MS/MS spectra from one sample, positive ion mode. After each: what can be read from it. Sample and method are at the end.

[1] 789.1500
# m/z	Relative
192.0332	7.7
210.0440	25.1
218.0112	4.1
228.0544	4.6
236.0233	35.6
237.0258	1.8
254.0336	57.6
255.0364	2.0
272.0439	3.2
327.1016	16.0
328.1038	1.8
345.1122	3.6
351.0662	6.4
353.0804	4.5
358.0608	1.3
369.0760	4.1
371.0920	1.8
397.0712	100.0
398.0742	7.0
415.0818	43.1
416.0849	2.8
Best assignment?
Unknown. Elutes at 1.3 min.

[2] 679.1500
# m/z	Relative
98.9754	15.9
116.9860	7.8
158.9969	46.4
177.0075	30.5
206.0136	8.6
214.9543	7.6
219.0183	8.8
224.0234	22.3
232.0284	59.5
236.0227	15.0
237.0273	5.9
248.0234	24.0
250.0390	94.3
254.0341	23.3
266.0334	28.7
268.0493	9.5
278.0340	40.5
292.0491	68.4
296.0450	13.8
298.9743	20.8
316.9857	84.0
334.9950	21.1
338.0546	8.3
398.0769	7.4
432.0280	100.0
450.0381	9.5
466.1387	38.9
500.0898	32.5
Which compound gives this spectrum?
Not annotated. Elutes at 1.2 min.

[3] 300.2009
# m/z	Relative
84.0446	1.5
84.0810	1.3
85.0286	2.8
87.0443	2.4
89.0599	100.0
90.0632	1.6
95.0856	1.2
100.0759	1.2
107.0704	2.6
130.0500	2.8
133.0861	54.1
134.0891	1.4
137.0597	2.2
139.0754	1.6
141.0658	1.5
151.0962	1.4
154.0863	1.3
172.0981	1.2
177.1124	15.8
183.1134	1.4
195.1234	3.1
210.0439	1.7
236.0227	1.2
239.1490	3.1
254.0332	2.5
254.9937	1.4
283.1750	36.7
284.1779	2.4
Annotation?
[M+NH4]+ of C12H26O7: Hexaethylene glycol, OCCOCCOCCOCCOCCOCCO. Likely class: Organooxygen compounds. Elutes at 1.5 min.
Fragment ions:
- 89.0599 C4H9O2+
- 133.0861 C6H13O3+
- 283.1750 C12H27O7+ (NH3 lost)
Candidates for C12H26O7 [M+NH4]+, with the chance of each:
- Hexaethylene glycol, OCCOCCOCCOCCOCCOCCO 93%
- not listed 7%

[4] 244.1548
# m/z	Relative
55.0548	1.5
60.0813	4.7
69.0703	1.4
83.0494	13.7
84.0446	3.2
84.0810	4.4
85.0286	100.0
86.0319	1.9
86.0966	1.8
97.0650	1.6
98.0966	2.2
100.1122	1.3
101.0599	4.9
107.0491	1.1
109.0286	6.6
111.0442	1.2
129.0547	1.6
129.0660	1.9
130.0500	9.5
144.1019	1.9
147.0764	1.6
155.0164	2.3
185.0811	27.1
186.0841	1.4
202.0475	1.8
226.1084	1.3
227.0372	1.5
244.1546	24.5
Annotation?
Composition C12H22NO4+; not identified further. Likely class: Fatty Acyls. Elutes at 1.3 min.
Fragment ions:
- 60.0813 C3H10N+
- 83.0494 C5H7O+
- 84.0810 C5H10N+
- 85.0286 C4H5O2+
- 101.0599 C5H9O2+
- 109.0286 C6H5O2+
- 130.0500 C5H8NO3+
- 185.0811 C9H13O4+ (C3H9N lost)
- 244.1546 C12H22NO4+ (precursor)

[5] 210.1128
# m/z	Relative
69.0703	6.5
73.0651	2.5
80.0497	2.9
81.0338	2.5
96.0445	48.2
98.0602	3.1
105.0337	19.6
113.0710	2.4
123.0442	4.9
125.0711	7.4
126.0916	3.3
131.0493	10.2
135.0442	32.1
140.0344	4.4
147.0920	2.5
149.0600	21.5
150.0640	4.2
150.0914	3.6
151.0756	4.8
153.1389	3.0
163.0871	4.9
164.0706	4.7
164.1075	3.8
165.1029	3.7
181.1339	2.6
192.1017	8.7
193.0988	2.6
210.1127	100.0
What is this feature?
Composition C11H16NO3+; not identified further. Elutes at 1.3 min.
Fragment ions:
- 69.0703 C5H9+
- 73.0651 C4H9O+
- 80.0497 C5H6N+
- 81.0338 C5H5O+
- 96.0445 C5H6NO+
- 98.0602 C5H8NO+
- 105.0337 C7H5O+
- 123.0442 C7H7O2+ (C4H9NO lost)
- 126.0916 C7H12NO+ (C4H4O2 lost)
- 131.0493 C9H7O+ (C2H9NO2 lost)
- 135.0442 C8H7O2+ (C3H9NO lost)
- 140.0344 C6H6NO3+ (C5H10 lost)
- 149.0600 C9H9O2+ (C2H7NO lost)
- 150.0914 C9H12NO+ (C2H4O2 lost)
- 151.0756 C9H11O2+ (C2H5NO lost)
- 164.0706 C9H10NO2+ (C2H6O lost)
- 164.1075 C10H14NO+ (CH2O2 lost)
- 192.1017 C11H14NO2+ (H2O lost)
- 210.1127 C11H16NO3+ (precursor)

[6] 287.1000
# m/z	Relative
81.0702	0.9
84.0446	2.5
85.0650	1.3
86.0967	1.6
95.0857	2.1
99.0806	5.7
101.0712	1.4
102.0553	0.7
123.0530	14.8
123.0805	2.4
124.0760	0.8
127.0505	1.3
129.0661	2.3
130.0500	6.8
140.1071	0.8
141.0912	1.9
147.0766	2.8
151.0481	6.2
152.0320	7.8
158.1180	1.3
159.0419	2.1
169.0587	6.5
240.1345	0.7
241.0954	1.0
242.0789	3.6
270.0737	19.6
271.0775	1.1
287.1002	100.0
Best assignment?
[M+Na]+ of C13H16N2O4: Phenylacetylglutamine, NC(=O)CCC(NC(=O)Cc1ccccc1)C(=O)O. Likely class: Carboxylic acids and derivatives. Elutes at 1.4 min.
Fragment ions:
- 81.0702 C6H9+
- 84.0446 C4H6NO+
- 85.0650 C5H9O+
- 86.0967 C5H12N+
- 95.0857 C7H11+
- 99.0806 C6H11O+
- 101.0712 C4H9N2O+
- 123.0530 C4H8N2NaO+
- 123.0805 C8H11O+
- 124.0760 C7H10NO+
- 127.0505 C5H7N2O2+
- 129.0661 C5H9N2O2+
- 130.0500 C5H8NO3+
- 140.1071 C8H14NO+
- 141.0912 C8H13O2+
- 147.0766 C5H11N2O3+
- 151.0481 C5H8N2NaO2+
- 152.0320 C5H7NNaO3+
- 159.0419 C8H8NaO2+
- 169.0587 C5H10N2NaO3+
- 241.0954 C12H14N2NaO2+ (CH2O2 lost)
- 242.0789 C12H13NNaO3+ (CH3NO lost)
- 270.0737 C13H13NNaO4+ (NH3 lost)
- 287.1002 C13H16N2NaO4+ (precursor)
Candidates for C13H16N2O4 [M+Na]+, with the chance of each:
- Phenylacetylglutamine, NC(=O)CCC(NC(=O)Cc1ccccc1)C(=O)O 91%
- not listed 9%

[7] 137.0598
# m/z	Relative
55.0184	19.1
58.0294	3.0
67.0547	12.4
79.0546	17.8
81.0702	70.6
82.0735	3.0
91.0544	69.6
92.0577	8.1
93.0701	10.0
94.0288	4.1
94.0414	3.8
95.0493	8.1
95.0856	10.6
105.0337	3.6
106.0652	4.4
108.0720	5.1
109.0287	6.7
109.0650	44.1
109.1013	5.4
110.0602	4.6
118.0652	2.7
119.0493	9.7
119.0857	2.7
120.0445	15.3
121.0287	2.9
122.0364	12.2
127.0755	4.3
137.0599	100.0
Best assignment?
Composition C8H9O2+; not identified further. Elutes at 1.2 min.
Fragment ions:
- 55.0184 C3H3O+ (C5H6O lost)
- 67.0547 C5H7+ (C3H2O2 lost)
- 79.0546 C6H7+ (C2H2O2 lost)
- 81.0702 C6H9+ (C2O2 lost)
- 91.0544 C7H7+ (CH2O2 lost)
- 93.0701 C7H9+ (CO2 lost)
- 95.0493 C6H7O+ (C2H2O lost)
- 105.0337 C7H5O+ (CH4O lost)
- 109.0287 C6H5O2+ (C2H4 lost)
- 109.0650 C7H9O+ (CO lost)
- 119.0493 C8H7O+ (H2O lost)
- 121.0287 C7H5O2+ (CH4 lost)
- 122.0364 C7H6O2+•
- 137.0599 C8H9O2+ (precursor)

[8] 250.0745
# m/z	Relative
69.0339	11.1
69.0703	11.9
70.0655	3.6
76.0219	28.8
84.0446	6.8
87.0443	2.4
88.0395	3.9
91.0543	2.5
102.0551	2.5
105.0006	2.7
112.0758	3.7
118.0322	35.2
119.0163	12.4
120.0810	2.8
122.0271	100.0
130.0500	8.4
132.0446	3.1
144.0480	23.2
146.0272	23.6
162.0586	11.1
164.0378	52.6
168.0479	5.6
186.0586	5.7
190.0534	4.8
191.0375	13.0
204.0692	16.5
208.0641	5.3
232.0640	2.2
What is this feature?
Likely formula C9H15NO5S ([M+H]+, ion C9H16NO5S+). Likely class: Carboxylic acids and derivatives. Elutes at 1.4 min.
Fragment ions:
- 69.0339 C4H5O+
- 69.0703 C5H9+
- 76.0219 C2H6NS+
- 84.0446 C4H6NO+
- 118.0322 C4H8NOS+
- 119.0163 C4H7O2S+
- 122.0271 C3H8NO2S+
- 130.0500 C5H8NO3+
- 144.0480 C6H10NOS+
- 146.0272 C5H8NO2S+
- 162.0586 C6H12NO2S+ (C3H4O3 lost)
- 164.0378 C5H10NO3S+ (C4H6O2 lost)
- 168.0479 C8H10NOS+ (CH6O4 lost)
- 186.0586 C8H12NO2S+ (CH2O2 + H2O lost)
- 190.0534 C7H12NO3S+ (C2H4O2 lost)
- 191.0375 C7H11O4S+ (C2H5NO lost)
- 204.0692 C8H14NO3S+ (CH2O2 lost)
- 208.0641 C7H14NO4S+ (C2H2O lost)
Candidates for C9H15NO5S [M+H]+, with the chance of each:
- 3-[(2R)-2-acetamido-2-carboxyethyl]sulfanylbutanoic acid, CC(=O)NC(CSC(C)CC(=O)O)C(=O)O 35%
- CC(=O)NC(CSCC(C)C(=O)O)C(=O)O 11%
- not listed 54%

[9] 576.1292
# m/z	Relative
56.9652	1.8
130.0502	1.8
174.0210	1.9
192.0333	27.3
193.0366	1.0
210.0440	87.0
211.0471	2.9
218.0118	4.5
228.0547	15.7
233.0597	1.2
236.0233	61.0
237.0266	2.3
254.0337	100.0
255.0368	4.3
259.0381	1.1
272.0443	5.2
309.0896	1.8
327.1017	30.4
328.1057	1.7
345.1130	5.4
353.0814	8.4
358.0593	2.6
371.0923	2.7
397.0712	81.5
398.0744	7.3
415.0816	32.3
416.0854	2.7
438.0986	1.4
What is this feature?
No confident match or formula. Elutes at 1.4 min.

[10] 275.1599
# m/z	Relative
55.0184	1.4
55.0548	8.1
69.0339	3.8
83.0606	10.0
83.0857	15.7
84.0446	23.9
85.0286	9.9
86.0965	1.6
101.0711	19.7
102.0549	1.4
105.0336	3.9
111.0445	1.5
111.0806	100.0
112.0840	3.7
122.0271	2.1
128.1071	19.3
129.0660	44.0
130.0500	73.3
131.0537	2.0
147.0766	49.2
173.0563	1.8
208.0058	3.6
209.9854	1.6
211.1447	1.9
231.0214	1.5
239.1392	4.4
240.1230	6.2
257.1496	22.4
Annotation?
Likely formula C12H22N2O5 ([M+H]+, ion C12H23N2O5+). Likely class: Carboxylic acids and derivatives. Elutes at 1.4 min.
Fragment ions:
- 55.0548 C4H7+
- 83.0606 C4H7N2+
- 83.0857 C6H11+
- 84.0446 C4H6NO+
- 85.0286 C4H5O2+
- 101.0711 C4H9N2O+
- 111.0806 C7H11O+
- 128.1071 C7H14NO+
- 129.0660 C5H9N2O2+
- 130.0500 C5H8NO3+
- 147.0766 C5H11N2O3+
- 239.1392 C12H19N2O3+ (2 H2O lost)
- 240.1230 C12H18NO4+ (H2O + NH3 lost)
- 257.1496 C12H21N2O4+ (H2O lost)
Candidates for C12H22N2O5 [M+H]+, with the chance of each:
- N(2)-(3-hydroxy-3-methylhexanoyl)-glutamine, CCCC(C)(O)CC(=O)NC(CCC(N)=O)C(=O)O 6%
- 5-amino-2-(3-hydroxyheptanoylamino)-5-oxopentanoic acid, CCCCC(O)CC(=O)NC(CCC(N)=O)C(=O)O (in silico) 4%
- not listed 90%

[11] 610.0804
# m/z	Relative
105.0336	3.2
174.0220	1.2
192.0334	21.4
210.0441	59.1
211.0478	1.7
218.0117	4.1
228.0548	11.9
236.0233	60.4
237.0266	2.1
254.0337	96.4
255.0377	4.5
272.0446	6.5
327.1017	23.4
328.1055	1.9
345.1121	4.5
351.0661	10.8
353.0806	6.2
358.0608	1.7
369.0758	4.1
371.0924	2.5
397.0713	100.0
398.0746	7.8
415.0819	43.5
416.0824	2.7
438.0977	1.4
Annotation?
Unknown. Elutes at 1.2 min.

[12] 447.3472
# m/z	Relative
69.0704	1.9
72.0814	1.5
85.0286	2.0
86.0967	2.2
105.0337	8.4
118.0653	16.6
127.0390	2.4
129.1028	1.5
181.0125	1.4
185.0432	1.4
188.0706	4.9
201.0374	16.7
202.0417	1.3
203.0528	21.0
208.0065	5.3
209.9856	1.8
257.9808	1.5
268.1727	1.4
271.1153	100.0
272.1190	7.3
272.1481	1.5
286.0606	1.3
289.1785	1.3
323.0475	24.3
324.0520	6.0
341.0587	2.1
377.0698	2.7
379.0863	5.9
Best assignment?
Unassigned. Elutes at 1.3 min.

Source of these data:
Sample origin: Homo sapiens
Instrument: Q Exactive
Study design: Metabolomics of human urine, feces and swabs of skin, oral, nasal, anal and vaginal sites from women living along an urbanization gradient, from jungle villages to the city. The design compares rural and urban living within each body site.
Clinical group: healthy
Material: urine
Method: C18 positive ESI, Q Exactive
Extract: methanol
Title: Amerindians UrbanizationGradient
Keywords: feces, urine, skin, urban
